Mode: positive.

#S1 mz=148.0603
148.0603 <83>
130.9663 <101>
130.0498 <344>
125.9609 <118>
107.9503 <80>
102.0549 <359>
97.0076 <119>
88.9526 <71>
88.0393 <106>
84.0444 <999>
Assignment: Assigned ions: 130.0498 C5H8NO3+, 102.0549 C4H8NO2+, 84.0444 C4H6NO+. C5H9NO4, seen as [M+H]+; assigned to glutamic acid, NC(CCC(=O)O)C(=O)O. Likely class: Carboxylic acids and derivatives. tR 16 s.
Ranked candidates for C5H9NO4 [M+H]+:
glutamic acid, NC(CCC(=O)O)C(=O)O 91%
other 9%

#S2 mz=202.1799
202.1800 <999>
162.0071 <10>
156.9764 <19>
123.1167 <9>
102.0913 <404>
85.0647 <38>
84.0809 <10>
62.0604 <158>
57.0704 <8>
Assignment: Fragment formulas: 102.0913 C5H12NO+, 62.0604 C2H8NO+. C11H23NO2, seen as [M+H]+. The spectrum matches 4-Hydroxy-1-(2-hydroxyethyl)-2,2,6,6-tetramethylpiperidine, CC1(C)CC(O)CC(C)(C)N1CCO (MSI level 2). tR 18 s.

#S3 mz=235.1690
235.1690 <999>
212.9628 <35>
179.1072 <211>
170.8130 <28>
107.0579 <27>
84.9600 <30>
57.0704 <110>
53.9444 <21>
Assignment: C15H23O2+; most likely C15H22O2 as [M+H]+. No structure assigned. tR 101 s.
Ranked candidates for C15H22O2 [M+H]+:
3,5-Ditert-butyl-4-hydroxybenzaldehyde, CC(C)(C)c1cc(C=O)cc(C(C)(C)C)c1O 38%
3,5-Di-tert-butylsalicylaldehyde, CC(C)(C)c1cc(C=O)c(O)c(C(C)(C)C)c1 5%
butan-2-yl 4-tert-butylbenzoate, CCC(C)OC(=O)c1ccc(C(C)(C)C)cc1 4%
other 53%

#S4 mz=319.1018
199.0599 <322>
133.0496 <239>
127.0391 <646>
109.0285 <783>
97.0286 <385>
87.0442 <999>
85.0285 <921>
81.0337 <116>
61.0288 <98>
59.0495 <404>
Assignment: Ion formula probably C13H19O9+. tR 168 s.

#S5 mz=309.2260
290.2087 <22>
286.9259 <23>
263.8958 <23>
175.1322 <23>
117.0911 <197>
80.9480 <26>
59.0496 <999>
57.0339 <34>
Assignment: Ion formula C15H33O6+; adduct and structure open. Likely class: Organooxygen compounds. tR 203 s.

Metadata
Mass spectrometer: Q Exactive
This injection: run type: blank; method: C18 RP UHPLC positive, Q Exactive
Study: Neurogerm Core buffer-stored samples.
